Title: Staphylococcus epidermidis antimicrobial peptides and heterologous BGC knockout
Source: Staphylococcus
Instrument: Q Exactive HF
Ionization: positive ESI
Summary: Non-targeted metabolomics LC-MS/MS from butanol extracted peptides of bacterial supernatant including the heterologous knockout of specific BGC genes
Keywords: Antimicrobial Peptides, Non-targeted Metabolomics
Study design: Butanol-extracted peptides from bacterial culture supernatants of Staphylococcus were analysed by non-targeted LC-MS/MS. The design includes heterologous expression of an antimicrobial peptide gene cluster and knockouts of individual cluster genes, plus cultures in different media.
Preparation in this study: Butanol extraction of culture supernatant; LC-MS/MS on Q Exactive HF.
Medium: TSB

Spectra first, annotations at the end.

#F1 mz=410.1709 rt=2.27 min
Abundant, > 30 % | 91.0548 [C7H7+]; 154.0975 [C7H12N3O+]; 254.1293 [C15H16N3O+]; 282.1236 [C16H16N3O2+]; 284.1395 [C16H18N3O2+]; 382.1765 [C21H24N3O4+ (CO lost)]; 410.1708 [C22H24N3O5+ precursor]
Less abundant, 5–30 % | 70.0657 [C4H8N+]; 137.0711 [C7H9N2O+]; 148.0868 [C8H10N3+]; 165.1027 [C9H13N2O+]; 176.0819 [C9H10N3O+]; 204.0767 [C10H10N3O2+]; 206.0928 [C10H12N3O2+]; 211.1229 [C14H15N2+]; 234.0869; 282.0896; 283.1324 [C16H17N3O2+•]; 284.1044 [C15H14N3O3+]
Low abundance, ≤ 5 % | 120.0805; 125.0702; 127.0393 [C6H7O3+]; 166.1053; 178.0984; 183.0806; 205.0842; 229.0860; 303.3406
#F2 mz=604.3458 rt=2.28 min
Abundant, > 30 % | 70.0657 [C4H8N+]; 110.0717 [C5H8N3+]; 166.0610 [C7H8N3O2+]; 183.1492 [C10H19N2O+]; 211.1444 [C11H19N2O2+]; 279.1458 [C13H19N4O3+]
Less abundant, 5–30 % | 86.0970 [C5H12N+]; 116.0709 [C5H10NO2+]; 136.0757 [C8H10NO+]; 138.0664 [C6H8N3O+]; 217.1342 [C13H17N2O+]; 223.1557 [C11H19N4O+]; 229.1559 [C11H21N2O3+]; 251.1499 [C11H23O6+]; 261.1346; 303.3198; 326.2067; 376.1973 [C15H28N4O7+•]
Low abundance, ≤ 5 % | 72.0816 [C4H10N+]; 284.7405; 461.2858; 478.6932; 489.2796; 531.2961
#F3 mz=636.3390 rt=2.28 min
Abundant, > 30 % | 70.0658 [C4H8N+]; 233.1293 [C13H17N2O2+]; 261.1244 [C14H17N2O3+]
Less abundant, 5–30 % | 86.0970 [C5H12N+]; 116.0709 [C5H10NO2+]; 120.0810 [C8H10N+]; 136.0758 [C8H10NO+]; 233.1654 [C14H21N2O+]; 261.1601 [C15H21N2O2+]; 279.1340 [C14H19N2O4+]; 376.1872 [C19H26N3O5+]
#F4 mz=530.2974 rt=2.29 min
Abundant, > 30 % | 70.0658 [C4H8N+]; 127.0868 [C6H11N2O+]; 155.0815 [C7H11N2O2+]; 229.1547 [C11H21N2O3+]
Less abundant, 5–30 % | 120.0810 [C8H10N+]
Low abundance, ≤ 5 % | 183.1491; 217.1337; 245.1284; 284.1392 [C16H18N3O2+]; 302.1500
#F5 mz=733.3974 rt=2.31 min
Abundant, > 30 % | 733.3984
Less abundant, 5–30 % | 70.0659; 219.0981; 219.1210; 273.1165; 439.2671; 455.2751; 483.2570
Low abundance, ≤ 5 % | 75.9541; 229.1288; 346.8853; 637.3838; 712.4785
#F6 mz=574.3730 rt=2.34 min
Abundant, > 30 % | 110.0716 [C5H8N3+]; 166.0612 [C7H8N3O2+]; 251.1504 [C12H19N4O2+]; 364.2326
Less abundant, 5–30 % | 70.0658 [C4H8N+]; 86.0970 [C5H12N+]; 138.0666 [C6H8N3O+]; 178.1341 [C10H16N3+]; 183.1493 [C10H19N2O+]; 211.1443 [C11H19N2O2+]; 223.1555; 233.1400 [C12H17N4O+]; 234.1235 [C12H16N3O2+]; 261.1352 [C13H17N4O2+]; 273.1189; 279.1451 [C13H19N4O3+]; 346.2227; 376.1983 [C18H26N5O4+]; 461.2766 [C24H37N4O5+]
Low abundance, ≤ 5 % | 102.9740; 106.1282; 116.0711 [C5H10NO2+]; 190.1341 [C11H16N3+]; 219.2780; 512.2529
#F7 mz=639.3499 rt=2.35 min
Abundant, > 30 % | 70.0658 [C4H8N+]; 132.0809 [C9H10N+]; 201.1388 [C13H17N2+]; 229.1338 [C14H17N2O+]; 257.1287 [C15H17N2O2+]
Less abundant, 5–30 % | 84.0813 [C5H10N+]; 86.0969 [C5H12N+]; 116.0425; 139.0866 [C7H11N2O+]; 167.0822 [C8H11N2O2+]; 183.1503 [C10H19N2O+]; 197.1284 [C10H17N2O2+]; 213.1590; 219.0979 [C8H15N2O5+]; 229.1556 [C11H21N2O3+]; 303.3120; 392.4148; 395.2279; 411.2047 [C22H27N4O4+]
Low abundance, ≤ 5 % | 60.0761; 124.8660
#F8 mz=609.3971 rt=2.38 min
Abundant, > 30 % | 70.0658 [C4H8N+]; 183.1494 [C10H19N2O+]; 211.1441 [C11H19N2O2+]; 286.1775 [C13H24N3O4+]
Less abundant, 5–30 % | 86.0969 [C5H12N+]; 155.0814 [C7H11N2O2+]; 337.2220
Low abundance, ≤ 5 % | 57.9414; 121.1262; 175.8989; 303.3435
#F9 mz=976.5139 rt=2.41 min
Abundant, > 30 % | 70.0658 [C4H8N+]; 155.0817 [C7H11N2O2+]; 183.1492 [C10H19N2O+]; 337.2239; 470.2613
Less abundant, 5–30 % | 72.0814 [C4H10N+]; 86.0968 [C5H12N+]; 120.0814 [C8H10N+]; 127.0870 [C6H11N2O+]; 136.0754 [C8H10NO+]; 211.1438 [C11H19N2O2+]; 217.1343 [C13H17N2O+]; 233.1276; 235.1444 [C13H19N2O2+]; 240.1712 [C12H22N3O2+]; 245.1279 [C12H15N5O+•]; 252.1336 [C10H16N6O2+•]; 263.1385 [C12H17N5O2+•]; 268.1655 [C13H22N3O3+]; 303.3344; 316.1873 [C14H26N3O5+]; 360.1870 [C13H30NO10+]; 365.2191 [C18H29N4O4+]; 676.1864; 714.3754; 833.4661
#F10 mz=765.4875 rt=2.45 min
Abundant, > 30 % | 70.0658 [C4H8N+]; 169.1336 [C9H17N2O+]; 226.1188 [C10H16N3O3+]; 357.2130 [C15H33O9+]
Less abundant, 5–30 % | 72.0813 [C4H10N+]; 86.0967 [C5H12N+]; 115.0867 [C5H11N2O+]; 185.1645 [C10H21N2O+]; 197.1283 [C10H17N2O2+]; 198.1237 [C9H16N3O2+]; 213.1601 [C11H21N2O2+]; 217.9466; 242.1493 [C9H18N6O2+•]; 243.1342 [C11H19N2O4+]; 244.1288; 260.1625 [C12H18N7+]; 310.2116; 340.1870 [C16H26N3O5+]
Low abundance, ≤ 5 % | 84.0447; 115.8512; 191.9064; 303.3237 [C15H39N6+]; 358.6791; 412.3646
#F11 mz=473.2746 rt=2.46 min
Abundant, > 30 % | 70.0657 [C4H8N+]
Less abundant, 5–30 % | 72.0813 [C4H10N+]; 86.0970 [C5H12N+]; 120.0809 [C8H10N+]; 122.0715 [C6H8N3+]; 136.0760 [C8H10NO+]; 174.1286 [C12H16N+]; 183.1497 [C10H19N2O+]; 215.1388 [C10H19N2O3+]; 217.1328; 229.1548 [C11H21N2O3+]; 235.1561 [C12H19N4O+]; 245.1284 [C14H17N2O2+]; 259.1451 [C15H19N2O2+]; 263.1490; 303.3126
Low abundance, ≤ 5 % | 98.0602 [C5H8NO+]; 116.0710; 126.0553; 150.0660; 231.1499 [C14H19N2O+]; 279.1701 [C15H23N2O3+]; 360.1968 [C24H26NO2+]; 363.1564; 367.8137; 376.2234; 473.2688
#F12 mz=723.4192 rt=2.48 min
Abundant, > 30 % | 70.0658 [C4H8N+]; 110.0716 [C5H8N3+]; 223.1554; 251.1503; 263.1391 [C14H19N2O3+]; 285.1351 [C15H17N4O2+]; 398.2185 [C20H32NO7+]
Less abundant, 5–30 % | 86.0969 [C5H12N+]; 116.0707 [C5H10NO2+]; 138.0661 [C6H8N3O+]; 166.0607 [C7H8N3O2+]; 178.1345 [C10H16N3+]; 183.1499 [C10H19N2O+]; 211.1443 [C11H19N2O2+]; 212.1171; 217.0261; 257.1400; 268.1072 [C13H12N6O+•]; 303.3191; 461.2841
Low abundance, ≤ 5 % | 207.1124; 229.1563; 303.3531; 326.2083 [C16H28N3O4+]; 380.2121 [C26H26N3+]; 579.9914; 580.3591; 723.4111
#F13 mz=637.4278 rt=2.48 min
Abundant, > 30 % | 70.0657 [C4H8N+]; 169.1333 [C9H17N2O+]; 197.1281 [C10H17N2O2+]; 229.1544 [C11H21N2O3+]
Less abundant, 5–30 % | 72.0814 [C4H10N+]; 86.0968 [C5H12N+]; 183.1494 [C10H19N2O+]; 185.1650 [C10H21N2O+]; 211.1441 [C11H19N2O2+]; 213.1604 [C11H21N2O2+]; 219.1026 [C13H15O3+]; 303.3194; 310.2120 [C14H26N6O2+•]; 381.2836 [C15H37N6O5+]; 409.2799
Low abundance, ≤ 5 % | 50.8970; 120.8315; 131.0258; 160.1913; 383.1951
#F14 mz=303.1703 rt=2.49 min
Abundant, > 30 % | 225.1387 [C15H17N2+ (C2H6O3 lost)]; 267.1492 [C17H19N2O+ (2 H2O lost)]; 285.1598 [C17H21N2O2+ (H2O lost)]; 303.1703 [C17H23N2O3+ precursor]
Less abundant, 5–30 % | 122.0842 [C7H10N2+•]; 134.0839; 147.0918 [C9H11N2+]; 148.0996 [C9H12N2+•]; 176.0946 [C10H12N2O+•]; 213.1387 [C14H17N2+ (C3H6O3 lost)]; 239.1544 [C16H19N2+ (CH2O2 + H2O lost)]; 241.1336 [C15H17N2O+ (C2H6O2 lost)]; 255.1497 [C16H19N2O+ (CH4O2 lost)]
Low abundance, ≤ 5 % | 56.0501; 61.0291 [C2H5O2+]; 91.0549 [C7H7+]; 104.0533; 105.0704; 121.0763; 146.0843; 172.0977; 175.0866 [C10H11N2O+]; 212.1320; 237.1388; 249.1379
#F15 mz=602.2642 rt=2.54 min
Abundant, > 30 % | 70.0658 [C4H8N+]; 217.1336 [C13H17N2O+]
Less abundant, 5–30 % | 116.0708 [C5H10NO2+]; 167.0818 [C8H11N2O2+]; 245.1289 [C14H17N2O2+]; 340.1313
Low abundance, ≤ 5 % | 120.0811; 217.1673; 217.1923; 257.0962; 263.1385
#F16 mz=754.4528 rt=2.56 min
Abundant, > 30 % | 70.0657 [C4H8N+]; 197.1282 [C10H17N2O2+]; 263.1396 [C14H19N2O3+]; 360.1921 [C19H26N3O4+]; 754.4620
Less abundant, 5–30 % | 54.9230; 84.0608; 86.0969 [C5H12N+]; 98.0611 [C5H8NO+]; 152.0823 [C7H10N3O+]; 169.1330; 180.0771 [C8H10N3O2+]; 183.1496 [C10H19N2O+]; 195.1494 [C11H19N2O+]; 265.1684; 296.1961 [C13H24N6O2+•]; 303.3336; 359.7010; 367.2708; 476.8484; 481.2929; 597.6450; 641.3777; 671.9921
#F17 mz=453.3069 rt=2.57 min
Abundant, > 30 % | 70.0658 [C4H8N+]; 154.1590 [C10H20N+]; 211.1805 [C12H23N2O+]; 215.1390 [C10H19N2O3+]; 239.1752 [C13H23N2O2+]
Less abundant, 5–30 % | 86.0970 [C5H12N+]; 98.0968 [C6H12N+]; 195.1492 [C11H19N2O+]; 223.1438 [C12H19N2O2+]; 340.2227
Low abundance, ≤ 5 % | 69.0704; 100.1124; 112.1121; 124.1122; 155.0818; 155.1179 [C8H15N2O+]; 169.1331; 453.3058 [C23H41N4O5+ precursor]
#F18 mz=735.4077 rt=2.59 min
Abundant, > 30 % | 70.0657 [C4H8N+]; 136.0756 [C8H10NO+]; 217.1337 [C13H17N2O+]; 245.1284 [C14H17N2O2+]
Less abundant, 5–30 % | 72.0814 [C4H10N+]; 86.0969 [C5H12N+]; 116.0709 [C5H10NO2+]; 120.0811 [C8H10N+]; 169.1332 [C9H17N2O+]; 183.1495 [C10H19N2O+]; 185.1652 [C10H21N2O+]; 213.1596 [C11H21N2O2+]; 229.1549 [C11H21N2O3+]; 233.1291 [C13H17N2O2+]; 261.1234 [C14H17N2O3+]; 263.1399 [C14H19N2O3+]; 303.3428; 360.1914 [C17H24N6O3+•]; 536.1835
Low abundance, ≤ 5 % | 63.9434; 100.0002; 187.0136; 354.9795; 408.1933 [C23H26N3O4+]; 494.0456
#F19 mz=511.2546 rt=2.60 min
Abundant, > 30 % | 70.0658 [C4H8N+]; 227.1180 [C14H15N2O+]; 255.1128 [C15H15N2O2+]
Less abundant, 5–30 % | 130.0656 [C9H8N+]; 229.1546 [C11H21N2O3+]; 283.1083 [C16H15N2O3+]; 303.3440; 349.3972; 398.2028
Low abundance, ≤ 5 % | 207.8621
#F20 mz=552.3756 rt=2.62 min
Abundant, > 30 % | 70.0657 [C4H8N+]; 86.0969 [C5H12N+]; 211.1440 [C11H19N2O2+]; 229.1546 [C11H21N2O3+]
Less abundant, 5–30 % | 183.1492 [C10H19N2O+]; 324.2279
Low abundance, ≤ 5 % | 98.0604; 126.0552; 342.2388
#F21 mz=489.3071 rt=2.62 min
Abundant, > 30 % | 70.0658 [C4H8N+]; 86.0969 [C5H12N+]; 183.1492 [C10H19N2O+]
Less abundant, 5–30 % | 120.0811 [C8H10N+]; 166.0613 [C7H8N3O2+]; 211.1446 [C11H19N2O2+]; 217.1335 [C13H17N2O+]; 217.7663; 245.1291 [C14H17N2O2+]; 342.2369
Low abundance, ≤ 5 % | 98.0606; 110.0717; 217.7931; 245.1876 [C12H25N2O3+]; 303.3277; 358.2139; 489.3068 [C26H41N4O5+ precursor]
#F22 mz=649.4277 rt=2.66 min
Abundant, > 30 % | 70.0658 [C4H8N+]; 86.0970 [C5H12N+]; 183.1493 [C10H19N2O+]; 211.1440 [C11H19N2O2+]; 536.2485
Less abundant, 5–30 % | 116.0708 [C5H10NO2+]; 219.0888 [C10H11N4O2+]; 229.1548 [C11H21N2O3+]; 303.3350; 306.2177 [C17H28N3O2+]; 308.1957; 324.2278 [C15H28N6O2+•]; 326.2084 [C16H28N3O4+]; 421.2824 [C22H37N4O4+]; 439.1947 [C18H27N6O7+]; 506.3727
Low abundance, ≤ 5 % | 69.0845; 71.9581; 211.1209; 287.2651; 292.1274

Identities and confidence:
F1 (410.1709): Formula C22H23N3O5 ([M+H]+), rings plus double bonds: 13. No structure assigned.
F2 (604.3458): Ion C29H46N7O7+, likely [M+H]+ of C29H45N7O7; structure open.
F3 (636.3390): Ion C34H46N5O7+, likely [M+H]+ of C34H45N5O7; structure open.
Structure candidates for C34H45N5O7 [M+H]+, most likely first: CCC(C)C(NC(=O)C(N)Cc1ccccc1)C(=O)N1CCCC1C(=O)NC(Cc1ccc(O)cc1)C(=O)N1CCCC1C(=O)O (in silico) 7%; CC(C)CC(NC(=O)C(N)Cc1ccccc1)C(=O)N1CCCC1C(=O)NC(Cc1ccc(O)cc1)C(=O)N1CCCC1C(=O)O (in silico) 3%; something else 90%
F4 (530.2974): The ion is C27H40N5O6+. Class: Polypeptides.
F5 (733.3974): Not annotated.
F6 (574.3730): Ion C29H48N7O5+, likely [M+H]+ of C29H47N7O5; structure open. Class: Carboxylic acids and derivatives.
F7 (639.3499): Ion C33H47N6O7+, likely [M+H]+ of C33H46N6O7; structure open.
F8 (609.3971): Ion C30H53N6O7+, likely [M+H]+ of C30H52N6O7; structure open. Class: Polypeptides.
F9 (976.5139): Ion C49H70N9O12+, likely [M+H]+ of C49H69N9O12; structure open. Class: Carboxylic acids and derivatives.
Structure candidates for C49H69N9O12 [M+H]+, most likely first: CCC(C)C(NC(=O)C1CCCN1C(=O)CNC(=O)C1CCCN1C(=O)C(Cc1ccccc1)NC(=O)C1CCCN1C(=O)C(NC(=O)C(N)Cc1ccc(O)cc1)C(C)C)C(=O)NC(CO)C(=O)O (in silico) 11%; something else 89%
F10 (765.4875): Ion C37H65N8O9+, likely [M+H]+ of C37H64N8O9; structure open.
F11 (473.2746): Ion C25H37N4O5+, likely [M+H]+ of C25H36N4O5; structure open.
Structure candidates for C25H36N4O5 [M+H]+, most likely first: CC(C)CC(NC(=O)C(Cc1ccccc1)NC(=O)C1CCCN1C(=O)C1CCCN1)C(=O)O (in silico) 16%; CCC(C)C(NC(=O)C(Cc1ccccc1)NC(=O)C1CCCN1C(=O)C1CCCN1)C(=O)O (in silico) 7%; something else 77%
F12 (723.4192): Ion C37H55N8O7+, likely [M+H]+ of C37H54N8O7; structure open.
F13 (637.4278): Ion C32H57N6O7+, likely [M+H]+ of C32H56N6O7; structure open. Class: Polypeptides.
F14 (303.1703): Ion C17H23N2O3+, likely [M+H]+ of C17H22N2O3; structure open.
F15 (602.2642): Ion C29H40N5O7S+, likely [M+H]+ of C29H39N5O7S; structure open. Class: Polypeptides.
Structure candidates for C29H39N5O7S [M+H]+, most likely first: CSCCC(NC(=O)C1CCC(=O)N1)C(=O)N1CCCC1C(=O)NC(Cc1ccccc1)C(=O)N1CCCC1C(=O)O (in silico) 21%; something else 79%
F16 (754.4528): Ion C39H60N7O8+, likely [M+H]+ of C39H59N7O8; structure open. Class: Polypeptides.
Structure candidates for C39H59N7O8 [M+H]+, most likely first: CC(C)C(NC(=O)C1CCCN1)C(=O)NC(C(=O)NC(C(=O)N1CCCC1C(=O)N1CCCC1C(=O)NC(Cc1ccccc1)C(=O)O)C(C)C)C(C)C (in silico) 8%; CC(C)C(N)C(=O)N1CCCC1C(=O)NC(C(=O)NC(C(=O)N1CCCC1C(=O)N1CCCC1C(=O)NC(Cc1ccccc1)C(=O)O)C(C)C)C(C)C (in silico) 4%; something else 88%
F17 (453.3069): Ion C23H41N4O5+, likely [M+H]+ of C23H40N4O5; structure open.
F18 (735.4077): Ion C39H55N6O8+, likely [M+H]+ of C39H54N6O8; structure open. Class: Polypeptides.
Structure candidates for C39H54N6O8 [M+H]+, most likely first: CC(C)CC(N)C(=O)NC(C(=O)NC(Cc1ccc(O)cc1)C(=O)N1CCCC1C(=O)NC(Cc1ccccc1)C(=O)N1CCCC1C(=O)O)C(C)C 51%; something else 49%
F19 (511.2546): Ion C27H35N4O6+, likely [M+H]+ of C27H34N4O6; structure open.
F20 (552.3756): Ion C28H50N5O6+, likely [M+H]+ of C28H49N5O6; structure open. Class: Carboxylic acids and derivatives.
Structure candidates for C28H49N5O6 [M+H]+, most likely first: CC(C)CC(N)C(=O)N1CCCC1C(=O)NC(CC(C)C)C(=O)N1CCCC1C(=O)NC(CC(C)C)C(=O)O 22%; CCC(C)C(N)C(=O)N1CCCC1C(=O)NC(C(=O)N1CCCC1C(=O)NC(C(=O)O)C(C)CC)C(C)CC (in silico) 14%; something else 64%
F21 (489.3071): Ion C26H41N4O5+, likely [M+H]+ of C26H40N4O5; structure open. Class: Polypeptides.
Structure candidates for C26H40N4O5 [M+H]+, most likely first: CCC(C)C(NC(=O)C(NC(=O)C1CCCN1C(=O)C(N)Cc1ccccc1)C(C)CC)C(=O)O (in silico) 8%; CCC(C)C(NC(=O)C1CCCN1C(=O)C(N)Cc1ccccc1)C(=O)NC(CC(C)C)C(=O)O (in silico) 4%; CCC(C)C(NC(=O)C(CC(C)C)NC(=O)C1CCCN1C(=O)C(N)Cc1ccccc1)C(=O)O (in silico) 3%; something else 85%
F22 (649.4277): Ion C33H57N6O7+, likely [M+H]+ of C33H56N6O7; structure open. Class: Polypeptides.
